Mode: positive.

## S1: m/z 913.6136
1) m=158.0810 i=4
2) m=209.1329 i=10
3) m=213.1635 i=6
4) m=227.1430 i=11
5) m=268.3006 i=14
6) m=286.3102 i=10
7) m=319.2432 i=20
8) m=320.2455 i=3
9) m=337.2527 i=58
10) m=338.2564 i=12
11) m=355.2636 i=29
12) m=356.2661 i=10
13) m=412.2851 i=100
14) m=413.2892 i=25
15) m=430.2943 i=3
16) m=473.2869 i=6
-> Composition C52H85N2O11+; not identified further. (p = 0.96). Retention time: 11.6 min.
Assigned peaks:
m/z 209.1329 C16H17+
m/z 213.1635 C16H21+
m/z 227.1430 C16H19O+
m/z 268.3006 C18H38N+
m/z 286.3102 C18H40NO+
m/z 319.2432 C24H31+
m/z 337.2527 C24H33O+
m/z 355.2636 C24H35O2+
m/z 412.2851 C26H38NO3+

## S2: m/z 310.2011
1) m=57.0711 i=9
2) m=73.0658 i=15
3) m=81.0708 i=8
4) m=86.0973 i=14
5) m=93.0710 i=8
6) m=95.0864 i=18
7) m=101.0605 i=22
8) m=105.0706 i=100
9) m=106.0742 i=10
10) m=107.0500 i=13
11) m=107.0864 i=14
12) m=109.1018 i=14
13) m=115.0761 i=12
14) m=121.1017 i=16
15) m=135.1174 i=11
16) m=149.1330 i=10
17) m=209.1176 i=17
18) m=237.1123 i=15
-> C17H28NO4+; most likely C17H24O4 as [M+NH4]+. No structure assigned. (p = 0.93). Retention time: 11.8 min.
Assigned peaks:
m/z 73.0658 C4H9O+
m/z 81.0708 C6H9+
m/z 93.0710 C7H9+
m/z 95.0864 C7H11+
m/z 101.0605 C5H9O2+
m/z 105.0706 C8H9+
m/z 107.0500 C7H7O+
m/z 107.0864 C8H11+
m/z 109.1018 C8H13+
m/z 115.0761 C6H11O2+
m/z 121.1017 C9H13+
m/z 135.1174 C10H15+
m/z 149.1330 C11H17+
m/z 209.1176 C12H17O3+
m/z 237.1123 C13H17O4+ (loss of C4H11N)

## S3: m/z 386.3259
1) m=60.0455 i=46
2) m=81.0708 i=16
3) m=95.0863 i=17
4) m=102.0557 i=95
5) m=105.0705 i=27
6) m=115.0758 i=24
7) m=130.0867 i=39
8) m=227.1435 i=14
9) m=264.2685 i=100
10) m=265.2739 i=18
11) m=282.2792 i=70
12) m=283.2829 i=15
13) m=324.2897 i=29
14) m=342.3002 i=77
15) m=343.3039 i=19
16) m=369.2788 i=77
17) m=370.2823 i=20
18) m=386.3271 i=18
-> Composition C22H44NO4+; not identified further. (p = 1.00). Retention time: 12.0 min.
Assigned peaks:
m/z 60.0455 C2H6NO+
m/z 81.0708 C6H9+
m/z 95.0863 C7H11+
m/z 102.0557 C4H8NO2+
m/z 105.0705 C8H9+
m/z 115.0758 C6H11O2+
m/z 130.0867 C6H12NO2+
m/z 264.2685 C18H34N+
m/z 282.2792 C18H36NO+
m/z 324.2897 C20H38NO2+ (loss of C2H6O2)
m/z 342.3002 C20H40NO3+ (loss of C2H4O)
m/z 386.3271 C22H44NO4+ (precursor)

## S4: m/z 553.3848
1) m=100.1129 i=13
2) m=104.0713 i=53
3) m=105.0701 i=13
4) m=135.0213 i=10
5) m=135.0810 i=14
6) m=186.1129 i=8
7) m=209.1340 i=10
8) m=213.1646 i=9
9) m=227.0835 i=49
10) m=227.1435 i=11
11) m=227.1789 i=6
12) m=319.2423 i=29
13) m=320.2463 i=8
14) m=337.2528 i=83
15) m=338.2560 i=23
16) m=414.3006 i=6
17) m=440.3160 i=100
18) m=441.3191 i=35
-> C30H53N2O7+; most likely C30H49NO7 as [M+NH4]+. No structure assigned. Class: Steroids and steroid derivatives. (p = 0.96). Retention time: 11.6 min.
Assigned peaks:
m/z 100.1129 C6H14N+
m/z 104.0713 C4H10NO2+
m/z 105.0701 C8H9+
m/z 135.0810 C9H11O+
m/z 186.1129 C9H16NO3+
m/z 209.1340 C16H17+
m/z 213.1646 C16H21+
m/z 227.0835 C13H11N2O2+
m/z 227.1435 C16H19O+
m/z 440.3160 C28H42NO3+

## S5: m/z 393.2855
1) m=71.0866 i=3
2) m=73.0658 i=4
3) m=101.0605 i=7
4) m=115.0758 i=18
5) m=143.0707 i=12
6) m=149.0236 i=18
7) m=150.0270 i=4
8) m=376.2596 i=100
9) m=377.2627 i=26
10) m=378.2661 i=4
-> Best ion formula, uncertain: C21H37N4O3+. (p = 0.64). Retention time: 11.6 min.
Candidates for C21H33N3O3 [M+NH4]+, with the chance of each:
CC(C)(C)C(=O)Nc1cc(NC(=O)C(C)(C)C)cc(NC(=O)C(C)(C)C)c1 0.25
not listed 0.75
Assigned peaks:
m/z 101.0605 C5H9O2+
m/z 115.0758 C6H11O2+
m/z 149.0236 C8H5O3+
m/z 376.2596 C21H34N3O3+ (loss of NH3)

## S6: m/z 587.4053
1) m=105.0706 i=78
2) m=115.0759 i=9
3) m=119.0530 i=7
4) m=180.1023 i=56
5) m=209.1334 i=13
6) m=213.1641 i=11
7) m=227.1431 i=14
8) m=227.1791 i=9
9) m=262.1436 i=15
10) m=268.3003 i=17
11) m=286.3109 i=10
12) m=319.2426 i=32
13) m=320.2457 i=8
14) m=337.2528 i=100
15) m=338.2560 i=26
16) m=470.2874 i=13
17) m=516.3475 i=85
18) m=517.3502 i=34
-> C34H55N2O6+; most likely C34H51NO6 as [M+NH4]+. No structure assigned. Class: Steroids and steroid derivatives. (p = 0.97). Retention time: 11.6 min.
Candidates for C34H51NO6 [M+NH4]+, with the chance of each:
COC(=O)C(Cc1ccccc1)NC(=O)CCC(C)C1CCC2C3C(O)CC4CC(O)CCC4(C)C3CC(O)C12C 0.06
CC(CCC(=O)NCC(=O)OCCc1ccccc1)C1CCC2C3C(O)CC4CC(O)CCC4(C)C3CC(O)C12C (in silico) 0.05
not listed 0.89
Assigned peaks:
m/z 105.0706 C8H9+
m/z 115.0759 C6H11O2+
m/z 180.1023 C10H14NO2+
m/z 209.1334 C16H17+
m/z 213.1641 C16H21+
m/z 227.1431 C16H19O+
m/z 227.1791 C17H23+
m/z 262.1436 C15H20NO3+
m/z 268.3003 C18H38N+
m/z 286.3109 C18H40NO+
m/z 319.2426 C24H31+
m/z 337.2528 C24H33O+
m/z 516.3475 C34H46NO3+ (loss of H9NO3)

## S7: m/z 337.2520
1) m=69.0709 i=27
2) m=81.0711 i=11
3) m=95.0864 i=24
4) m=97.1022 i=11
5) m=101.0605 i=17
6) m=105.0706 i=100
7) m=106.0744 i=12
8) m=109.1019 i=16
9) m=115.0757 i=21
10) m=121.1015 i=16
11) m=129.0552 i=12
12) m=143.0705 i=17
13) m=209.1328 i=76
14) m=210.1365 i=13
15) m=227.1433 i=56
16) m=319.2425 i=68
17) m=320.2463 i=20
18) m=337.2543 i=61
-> Best ion formula, uncertain: C24H33O+. (p = 0.81). Retention time: 11.5 min.
Assigned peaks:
m/z 69.0709 C5H9+
m/z 81.0711 C6H9+
m/z 95.0864 C7H11+
m/z 97.1022 C7H13+
m/z 105.0706 C8H9+
m/z 109.1019 C8H13+
m/z 121.1015 C9H13+
m/z 209.1328 C16H17+
m/z 227.1433 C16H19O+
m/z 319.2425 C24H31+ (loss of H2O)
m/z 337.2543 C24H33O+ (precursor)

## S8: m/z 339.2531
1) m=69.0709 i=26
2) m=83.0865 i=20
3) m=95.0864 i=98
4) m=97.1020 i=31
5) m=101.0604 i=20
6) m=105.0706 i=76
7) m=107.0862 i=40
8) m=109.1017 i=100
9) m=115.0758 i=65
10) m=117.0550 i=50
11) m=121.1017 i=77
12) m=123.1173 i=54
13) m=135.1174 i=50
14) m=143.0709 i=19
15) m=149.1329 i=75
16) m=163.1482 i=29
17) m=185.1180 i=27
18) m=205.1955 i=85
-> C20H35O4+; most likely C20H34O4 as [M+H]+. No structure assigned. (p = 0.94). Retention time: 11.7 min.
Assigned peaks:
m/z 69.0709 C5H9+
m/z 83.0865 C6H11+
m/z 95.0864 C7H11+
m/z 97.1020 C7H13+
m/z 101.0604 C5H9O2+
m/z 105.0706 C8H9+
m/z 107.0862 C8H11+
m/z 109.1017 C8H13+
m/z 115.0758 C6H11O2+
m/z 117.0550 C5H9O3+
m/z 121.1017 C9H13+
m/z 123.1173 C9H15+
m/z 135.1174 C10H15+
m/z 149.1329 C11H17+
m/z 163.1482 C12H19+
m/z 185.1180 C10H17O3+
m/z 205.1955 C15H25+

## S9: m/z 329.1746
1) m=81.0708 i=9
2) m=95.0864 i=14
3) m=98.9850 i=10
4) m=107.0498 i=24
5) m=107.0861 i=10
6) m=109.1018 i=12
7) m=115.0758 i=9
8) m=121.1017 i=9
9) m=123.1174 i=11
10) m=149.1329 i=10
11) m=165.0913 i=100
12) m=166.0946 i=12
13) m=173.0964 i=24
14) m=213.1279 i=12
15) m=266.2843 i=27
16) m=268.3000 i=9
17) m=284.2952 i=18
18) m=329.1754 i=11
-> Composition C20H25O4+; not identified further. (p = 1.00). Retention time: 11.6 min.
Assigned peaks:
m/z 81.0708 C6H9+
m/z 95.0864 C7H11+
m/z 107.0498 C7H7O+
m/z 107.0861 C8H11+
m/z 109.1018 C8H13+
m/z 115.0758 C6H11O2+
m/z 121.1017 C9H13+
m/z 123.1174 C9H15+
m/z 149.1329 C11H17+
m/z 165.0913 C10H13O2+
m/z 173.0964 C12H13O+
m/z 213.1279 C15H17O+
m/z 329.1754 C20H25O4+ (precursor)

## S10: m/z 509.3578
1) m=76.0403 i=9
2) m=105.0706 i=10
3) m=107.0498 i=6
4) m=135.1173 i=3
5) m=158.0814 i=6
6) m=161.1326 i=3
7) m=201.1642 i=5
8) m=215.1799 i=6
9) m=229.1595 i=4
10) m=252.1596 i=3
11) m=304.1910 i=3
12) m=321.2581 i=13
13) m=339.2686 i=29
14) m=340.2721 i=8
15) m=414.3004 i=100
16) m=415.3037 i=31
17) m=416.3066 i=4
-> C28H49N2O6+; most likely C28H45NO6 as [M+NH4]+. No structure assigned. Class: Steroids and steroid derivatives. (p = 0.95). Retention time: 12.1 min.
Candidates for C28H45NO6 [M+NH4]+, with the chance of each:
CC(=O)OC1CCC2(C)C(C1)CC(O)C1C2CCC2(C)C(C(C)CCC(=O)NCC(=O)O)CCC12 (in silico) 0.10
CC(=O)OC1CC2CC(O)CCC2(C)C2CCC3(C)C(C(C)CCC(=O)NCC(=O)O)CCC3C12 (in silico) 0.03
not listed 0.87
Assigned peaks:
m/z 76.0403 C2H6NO2+
m/z 105.0706 C8H9+
m/z 107.0498 C7H7O+
m/z 158.0814 C7H12NO3+
m/z 201.1642 C15H21+
m/z 215.1799 C16H23+
m/z 414.3004 C26H40NO3+ (loss of C2H9NO3)

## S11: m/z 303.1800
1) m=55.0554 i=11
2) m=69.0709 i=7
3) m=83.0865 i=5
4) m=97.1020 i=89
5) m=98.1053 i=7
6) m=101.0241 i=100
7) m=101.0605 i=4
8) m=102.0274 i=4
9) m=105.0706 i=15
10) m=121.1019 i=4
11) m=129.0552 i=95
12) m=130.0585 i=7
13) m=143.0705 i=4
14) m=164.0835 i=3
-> C15H27O6+; most likely C15H26O6 as [M+H]+. No structure assigned. (p = 1.00). Retention time: 11.6 min.
Assigned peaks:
m/z 55.0554 C4H7+
m/z 69.0709 C5H9+
m/z 83.0865 C6H11+
m/z 97.1020 C7H13+
m/z 101.0241 C4H5O3+
m/z 105.0706 C8H9+
m/z 129.0552 C6H9O3+

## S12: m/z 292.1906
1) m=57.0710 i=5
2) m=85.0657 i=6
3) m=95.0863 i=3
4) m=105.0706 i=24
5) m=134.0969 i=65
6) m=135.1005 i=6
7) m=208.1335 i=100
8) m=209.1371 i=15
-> C17H26NO3+; most likely C17H25NO3 as [M+H]+. No structure assigned. Class: Carboxylic acids and derivatives. (p = 0.99). Retention time: 11.7 min.
Assigned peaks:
m/z 57.0710 C4H9+
m/z 85.0657 C5H9O+
m/z 105.0706 C8H9+
m/z 134.0969 C9H12N+
m/z 208.1335 C12H18NO2+ (loss of C5H8O)

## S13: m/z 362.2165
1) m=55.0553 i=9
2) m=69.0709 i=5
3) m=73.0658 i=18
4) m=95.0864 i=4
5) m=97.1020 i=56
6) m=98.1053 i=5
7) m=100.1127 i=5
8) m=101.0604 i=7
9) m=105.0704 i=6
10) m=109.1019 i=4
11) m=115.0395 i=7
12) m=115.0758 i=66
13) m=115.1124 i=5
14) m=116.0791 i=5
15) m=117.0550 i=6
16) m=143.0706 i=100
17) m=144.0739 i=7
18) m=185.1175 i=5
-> C17H32NO7+; most likely C17H28O7 as [M+NH4]+. No structure assigned. (p = 0.94). Retention time: 12.0 min.
Assigned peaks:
m/z 55.0553 C4H7+
m/z 69.0709 C5H9+
m/z 73.0658 C4H9O+
m/z 95.0864 C7H11+
m/z 97.1020 C7H13+
m/z 101.0604 C5H9O2+
m/z 105.0704 C8H9+
m/z 109.1019 C8H13+
m/z 115.0395 C5H7O3+
m/z 115.0758 C6H11O2+
m/z 115.1124 C7H15O+
m/z 117.0550 C5H9O3+
m/z 185.1175 C10H17O3+

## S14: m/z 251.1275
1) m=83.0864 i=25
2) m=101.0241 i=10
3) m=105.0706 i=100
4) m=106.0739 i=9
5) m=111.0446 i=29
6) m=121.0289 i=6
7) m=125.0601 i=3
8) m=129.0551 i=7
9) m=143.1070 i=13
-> C14H19O4+; most likely C14H18O4 as [M+H]+. No structure assigned. (p = 0.94). Retention time: 11.6 min.
Candidates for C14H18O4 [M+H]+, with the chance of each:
6-oxo-6-(2-phenylethoxy)hexanoic acid, O=C(O)CCCCC(=O)OCCc1ccccc1 (in silico) 0.10
phenethyl 5-hydroxy-4-oxohexanoate, CC(O)C(=O)CCC(=O)OCCc1ccccc1 0.06
not listed 0.84
Assigned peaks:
m/z 83.0864 C6H11+
m/z 101.0241 C4H5O3+
m/z 105.0706 C8H9+
m/z 111.0446 C6H7O2+
m/z 121.0289 C7H5O2+
m/z 129.0551 C6H9O3+
m/z 143.1070 C8H15O2+

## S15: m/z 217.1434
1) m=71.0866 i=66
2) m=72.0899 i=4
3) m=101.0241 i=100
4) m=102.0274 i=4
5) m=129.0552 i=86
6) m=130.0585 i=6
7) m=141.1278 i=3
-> C11H21O4+; most likely C11H20O4 as [M+H]+. No structure assigned. (p = 0.97). Retention time: 11.9 min.
Assigned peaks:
m/z 71.0866 C5H11+
m/z 101.0241 C4H5O3+
m/z 129.0552 C6H9O3+ (loss of C5H12O)

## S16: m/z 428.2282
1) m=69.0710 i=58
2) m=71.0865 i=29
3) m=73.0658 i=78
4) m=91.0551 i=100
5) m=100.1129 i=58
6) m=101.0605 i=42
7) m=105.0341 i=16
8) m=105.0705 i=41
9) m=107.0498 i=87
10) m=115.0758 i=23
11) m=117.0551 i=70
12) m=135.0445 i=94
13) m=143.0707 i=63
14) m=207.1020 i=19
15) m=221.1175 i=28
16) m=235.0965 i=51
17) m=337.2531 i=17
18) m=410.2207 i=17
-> Composition C21H34NO8+; not identified further. (p = 0.98). Retention time: 11.8 min.
Assigned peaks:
m/z 69.0710 C5H9+
m/z 71.0865 C5H11+
m/z 73.0658 C4H9O+
m/z 91.0551 C7H7+
m/z 101.0605 C5H9O2+
m/z 105.0341 C7H5O+
m/z 105.0705 C8H9+
m/z 107.0498 C7H7O+
m/z 115.0758 C6H11O2+
m/z 117.0551 C5H9O3+
m/z 135.0445 C8H7O2+
m/z 207.1020 C12H15O3+
m/z 221.1175 C13H17O3+
m/z 235.0965 C13H15O4+
m/z 410.2207 C21H32NO7+ (loss of H2O)

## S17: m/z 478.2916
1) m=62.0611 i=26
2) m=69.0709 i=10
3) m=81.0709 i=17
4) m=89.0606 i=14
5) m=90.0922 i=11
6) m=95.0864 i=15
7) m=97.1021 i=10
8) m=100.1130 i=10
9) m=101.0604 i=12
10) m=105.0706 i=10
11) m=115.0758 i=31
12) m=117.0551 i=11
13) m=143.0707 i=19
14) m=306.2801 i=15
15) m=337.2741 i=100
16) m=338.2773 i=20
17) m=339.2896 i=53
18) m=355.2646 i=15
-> Lipid: LPE 18:2 (C23H44NO7P, [M+H]+). Retention time: 11.5 min.
Assigned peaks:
m/z 62.0611 C2H8NO+
m/z 69.0709 C5H9+
m/z 81.0709 C6H9+
m/z 89.0606 C4H9O2+
m/z 90.0922 C4H12NO+
m/z 95.0864 C7H11+
m/z 97.1021 C7H13+
m/z 100.1130 C6H14N+
m/z 101.0604 C5H9O2+
m/z 105.0706 C8H9+
m/z 115.0758 C6H11O2+
m/z 117.0551 C5H9O3+
m/z 306.2801 C20H36NO+
m/z 337.2741 C21H37O3+
m/z 339.2896 C21H39O3+

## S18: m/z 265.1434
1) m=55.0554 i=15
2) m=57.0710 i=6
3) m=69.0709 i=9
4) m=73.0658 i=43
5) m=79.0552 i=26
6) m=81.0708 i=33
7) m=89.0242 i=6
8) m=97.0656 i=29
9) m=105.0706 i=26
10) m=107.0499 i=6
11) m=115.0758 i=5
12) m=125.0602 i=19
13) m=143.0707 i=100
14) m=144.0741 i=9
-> C15H21O4+; most likely C15H20O4 as [M+H]+. No structure assigned. (p = 0.96). Retention time: 11.7 min.
Assigned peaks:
m/z 55.0554 C4H7+
m/z 57.0710 C4H9+
m/z 69.0709 C5H9+
m/z 73.0658 C4H9O+
m/z 79.0552 C6H7+
m/z 81.0708 C6H9+
m/z 89.0242 C3H5O3+
m/z 97.0656 C6H9O+
m/z 105.0706 C8H9+
m/z 107.0499 C7H7O+
m/z 115.0758 C6H11O2+
m/z 125.0602 C7H9O2+

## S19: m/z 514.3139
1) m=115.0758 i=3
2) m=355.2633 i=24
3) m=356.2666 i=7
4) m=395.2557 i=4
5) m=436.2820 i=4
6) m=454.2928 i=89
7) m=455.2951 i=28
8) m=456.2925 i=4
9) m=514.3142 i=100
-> C28H45NNaO6+; most likely C28H45NO6 as [M+Na]+. No structure assigned. Class: Steroids and steroid derivatives. (p = 0.98). Retention time: 11.9 min.
Assigned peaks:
m/z 395.2557 C24H36NaO3+
m/z 436.2820 C26H39NNaO3+ (loss of C2H6O3)
m/z 454.2928 C26H41NNaO4+ (loss of C2H4O2)
m/z 514.3142 C28H45NNaO6+ (precursor)

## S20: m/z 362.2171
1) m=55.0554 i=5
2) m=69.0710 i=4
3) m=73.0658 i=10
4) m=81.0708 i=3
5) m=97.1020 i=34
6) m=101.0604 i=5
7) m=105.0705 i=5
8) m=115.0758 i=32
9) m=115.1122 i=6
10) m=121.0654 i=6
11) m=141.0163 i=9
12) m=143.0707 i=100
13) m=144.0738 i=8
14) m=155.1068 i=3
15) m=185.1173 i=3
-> C17H32NO7+; most likely C17H28O7 as [M+NH4]+. No structure assigned. (p = 0.93). Retention time: 11.7 min.
Assigned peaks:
m/z 55.0554 C4H7+
m/z 73.0658 C4H9O+
m/z 97.1020 C7H13+
m/z 101.0604 C5H9O2+
m/z 105.0705 C8H9+
m/z 115.0758 C6H11O2+
m/z 115.1122 C7H15O+
m/z 121.0654 C8H9O+

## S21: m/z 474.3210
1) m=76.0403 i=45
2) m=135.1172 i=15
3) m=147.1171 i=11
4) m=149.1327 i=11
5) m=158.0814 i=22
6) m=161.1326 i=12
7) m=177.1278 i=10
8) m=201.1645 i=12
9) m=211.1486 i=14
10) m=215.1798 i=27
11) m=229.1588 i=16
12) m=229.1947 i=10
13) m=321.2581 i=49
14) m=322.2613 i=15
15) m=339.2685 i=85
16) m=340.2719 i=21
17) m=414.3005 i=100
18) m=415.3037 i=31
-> Composition C28H44NO5+; not identified further. Class: Steroids and steroid derivatives. (p = 0.90). Retention time: 12.1 min.
Assigned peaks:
m/z 76.0403 C2H6NO2+
m/z 135.1172 C10H15+
m/z 147.1171 C11H15+
m/z 149.1327 C11H17+
m/z 158.0814 C7H12NO3+
m/z 161.1326 C12H17+
m/z 177.1278 C12H17O+
m/z 201.1645 C15H21+
m/z 211.1486 C16H19+
m/z 215.1798 C16H23+
m/z 229.1588 C16H21O+
m/z 229.1947 C17H25+
m/z 321.2581 C24H33+
m/z 339.2685 C24H35O+
m/z 414.3005 C26H40NO3+ (loss of C2H4O2)

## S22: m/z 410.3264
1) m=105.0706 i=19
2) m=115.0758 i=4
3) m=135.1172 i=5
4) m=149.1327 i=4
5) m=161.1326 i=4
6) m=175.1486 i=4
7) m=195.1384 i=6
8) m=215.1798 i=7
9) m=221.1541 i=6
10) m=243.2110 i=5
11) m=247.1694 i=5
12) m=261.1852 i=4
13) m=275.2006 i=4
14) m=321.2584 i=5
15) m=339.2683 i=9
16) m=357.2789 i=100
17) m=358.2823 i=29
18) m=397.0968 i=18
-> Formula C24H40O4, ion [M+NH4]+. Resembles Deoxycholic acid (CC(CCC(=O)O)C1CCC2C3CCC4CC(O)CCC4(C)C3CC(O)C12C) but not peak for peak; possibly an isomer. Ambiguous: ChenoDeoxyCholic acid (CC(CCC(=O)O)C1CCC2C3C(O)CC4CC(O)CCC4(C)C3CCC12C) fits too. Class: Lipids and lipid-like molecules > Steroids and steroid derivatives. Retention time: 11.9 min.
Assigned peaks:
m/z 105.0706 C8H9+
m/z 135.1172 C10H15+
m/z 149.1327 C11H17+
m/z 161.1326 C12H17+
m/z 175.1486 C13H19+
m/z 195.1384 C12H19O2+
m/z 215.1798 C16H23+
m/z 221.1541 C14H21O2+
m/z 321.2584 C24H33+ (loss of H11NO4)
m/z 339.2683 C24H35O+ (loss of H9NO3)
m/z 357.2789 C24H37O2+ (loss of 2 H2O + NH3)

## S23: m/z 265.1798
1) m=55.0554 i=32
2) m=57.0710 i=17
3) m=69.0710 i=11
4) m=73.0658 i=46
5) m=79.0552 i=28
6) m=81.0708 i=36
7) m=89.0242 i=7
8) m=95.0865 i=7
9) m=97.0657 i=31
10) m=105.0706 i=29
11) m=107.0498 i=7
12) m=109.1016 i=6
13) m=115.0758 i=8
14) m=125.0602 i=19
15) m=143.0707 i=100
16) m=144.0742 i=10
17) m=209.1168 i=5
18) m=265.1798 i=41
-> Composition C16H25O3+; not identified further. (p = 1.00). Retention time: 11.7 min.
Assigned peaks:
m/z 55.0554 C4H7+
m/z 57.0710 C4H9+
m/z 69.0710 C5H9+
m/z 73.0658 C4H9O+
m/z 79.0552 C6H7+
m/z 81.0708 C6H9+
m/z 89.0242 C3H5O3+
m/z 95.0865 C7H11+
m/z 97.0657 C6H9O+
m/z 105.0706 C8H9+
m/z 107.0498 C7H7O+
m/z 109.1016 C8H13+
m/z 115.0758 C6H11O2+
m/z 125.0602 C7H9O2+
m/z 265.1798 C16H25O3+ (precursor)

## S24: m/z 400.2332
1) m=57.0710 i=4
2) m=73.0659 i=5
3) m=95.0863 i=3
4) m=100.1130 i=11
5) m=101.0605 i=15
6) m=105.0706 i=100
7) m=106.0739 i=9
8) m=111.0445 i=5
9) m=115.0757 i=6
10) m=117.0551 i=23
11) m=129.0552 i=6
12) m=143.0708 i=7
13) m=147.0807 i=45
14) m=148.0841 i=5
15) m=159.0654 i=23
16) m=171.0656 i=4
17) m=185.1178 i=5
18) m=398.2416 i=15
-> C20H34NO7+; most likely C20H30O7 as [M+NH4]+. No structure assigned. (p = 0.93). Retention time: 11.9 min.
Assigned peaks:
m/z 73.0659 C4H9O+
m/z 101.0605 C5H9O2+
m/z 105.0706 C8H9+
m/z 111.0445 C6H7O2+
m/z 115.0757 C6H11O2+
m/z 117.0551 C5H9O3+
m/z 129.0552 C6H9O3+
m/z 147.0807 C10H11O+
m/z 159.0654 C7H11O4+
m/z 185.1178 C10H17O3+

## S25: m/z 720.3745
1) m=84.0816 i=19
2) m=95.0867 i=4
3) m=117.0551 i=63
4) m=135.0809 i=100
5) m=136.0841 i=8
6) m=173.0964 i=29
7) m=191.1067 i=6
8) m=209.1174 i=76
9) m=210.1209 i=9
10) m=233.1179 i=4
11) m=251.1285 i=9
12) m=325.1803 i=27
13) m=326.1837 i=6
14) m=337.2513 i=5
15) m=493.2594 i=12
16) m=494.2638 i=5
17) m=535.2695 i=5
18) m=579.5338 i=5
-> C41H54NO10+; most likely C41H50O10 as [M+NH4]+. No structure assigned. Class: Benzene and substituted derivatives. (p = 0.94). Retention time: 11.8 min.
Candidates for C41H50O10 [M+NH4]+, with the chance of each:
CC(=O)OCC(O)COc1ccc(C(C)(C)c2ccc(OCC(O)COc3ccc(C(C)(C)c4ccc(OCC(O)CO)cc4)cc3)cc2)cc1 (in silico) 0.13
not listed 0.87
Assigned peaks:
m/z 95.0867 C7H11+
m/z 117.0551 C5H9O3+
m/z 135.0809 C9H11O+
m/z 173.0964 C12H13O+
m/z 191.1067 C12H15O2+
m/z 209.1174 C12H17O3+
m/z 233.1179 C14H17O3+
m/z 251.1285 C14H19O4+
m/z 325.1803 C21H25O3+
m/z 493.2594 C30H37O6+
m/z 535.2695 C32H39O7+

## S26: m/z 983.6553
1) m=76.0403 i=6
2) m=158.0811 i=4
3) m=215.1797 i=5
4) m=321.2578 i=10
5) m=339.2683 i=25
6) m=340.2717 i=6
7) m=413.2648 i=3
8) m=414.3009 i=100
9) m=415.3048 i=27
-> Composition C56H91N2O12+; not identified further. Class: Steroids and steroid derivatives. (p = 0.93). Retention time: 12.0 min.
Assigned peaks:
m/z 76.0403 C2H6NO2+
m/z 215.1797 C16H23+
m/z 321.2578 C24H33+
m/z 339.2683 C24H35O+
m/z 414.3009 C26H40NO3+

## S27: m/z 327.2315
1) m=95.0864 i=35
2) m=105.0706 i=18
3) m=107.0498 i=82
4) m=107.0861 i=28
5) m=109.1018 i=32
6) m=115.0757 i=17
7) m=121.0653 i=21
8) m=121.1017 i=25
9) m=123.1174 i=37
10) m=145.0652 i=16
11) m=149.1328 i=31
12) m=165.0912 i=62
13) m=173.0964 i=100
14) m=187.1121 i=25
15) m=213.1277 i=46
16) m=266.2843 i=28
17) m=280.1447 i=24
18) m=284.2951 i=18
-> Composition C22H31O2+; not identified further. (p = 1.00). Retention time: 11.6 min.
Assigned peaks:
m/z 95.0864 C7H11+
m/z 105.0706 C8H9+
m/z 107.0498 C7H7O+
m/z 107.0861 C8H11+
m/z 109.1018 C8H13+
m/z 115.0757 C6H11O2+
m/z 121.0653 C8H9O+
m/z 121.1017 C9H13+
m/z 123.1174 C9H15+
m/z 145.0652 C10H9O+
m/z 149.1328 C11H17+
m/z 165.0912 C10H13O2+
m/z 173.0964 C12H13O+
m/z 187.1121 C13H15O+
m/z 213.1277 C15H17O+

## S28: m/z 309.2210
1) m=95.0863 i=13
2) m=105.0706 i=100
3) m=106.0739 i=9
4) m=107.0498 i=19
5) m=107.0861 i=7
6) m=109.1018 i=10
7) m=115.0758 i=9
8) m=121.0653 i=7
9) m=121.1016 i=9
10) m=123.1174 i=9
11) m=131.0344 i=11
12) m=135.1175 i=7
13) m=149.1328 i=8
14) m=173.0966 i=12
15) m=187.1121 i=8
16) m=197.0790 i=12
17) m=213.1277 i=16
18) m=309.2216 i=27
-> Composition C22H29O+; not identified further. (p = 0.93). Retention time: 11.6 min.
Assigned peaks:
m/z 95.0863 C7H11+
m/z 105.0706 C8H9+
m/z 107.0498 C7H7O+
m/z 107.0861 C8H11+
m/z 109.1018 C8H13+
m/z 121.0653 C8H9O+
m/z 121.1016 C9H13+
m/z 123.1174 C9H15+
m/z 135.1175 C10H15+
m/z 149.1328 C11H17+
m/z 173.0966 C12H13O+
m/z 187.1121 C13H15O+
m/z 213.1277 C15H17O+ (loss of C7H12)
m/z 309.2216 C22H29O+ (precursor)

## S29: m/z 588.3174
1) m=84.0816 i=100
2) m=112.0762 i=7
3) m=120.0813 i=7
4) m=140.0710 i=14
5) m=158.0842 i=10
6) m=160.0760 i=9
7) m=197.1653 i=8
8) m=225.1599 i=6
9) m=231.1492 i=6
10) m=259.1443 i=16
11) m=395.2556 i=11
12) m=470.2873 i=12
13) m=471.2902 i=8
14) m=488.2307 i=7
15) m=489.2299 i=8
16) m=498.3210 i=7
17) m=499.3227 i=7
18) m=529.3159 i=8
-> C33H42N5O5+; most likely C33H41N5O5 as [M+H]+. No structure assigned. Class: Carboxylic acids and derivatives. (p = 0.95). Retention time: 11.9 min.
Assigned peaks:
m/z 84.0816 C5H10N+
m/z 112.0762 C6H10NO+
m/z 120.0813 C8H10N+
m/z 140.0710 C7H10NO2+
m/z 160.0760 C10H10NO+
m/z 197.1653 C11H21N2O+
m/z 225.1599 C12H21N2O2+
m/z 231.1492 C14H19N2O+
m/z 259.1443 C15H19N2O2+
m/z 395.2556 C21H35N2O5+
m/z 488.2307 C27H30N5O4+
m/z 489.2299 C31H29N4O2+ (loss of C2H13NO3)

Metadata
Sample origin: Fusarium fujikuroi
MS platform: Q Exactive
Medium: high-nitrogen ICI medium (60 mM NH4NO3)
Treatment: unconditioned medium control
Material: culture extract
Data set: Fusarium
Accession: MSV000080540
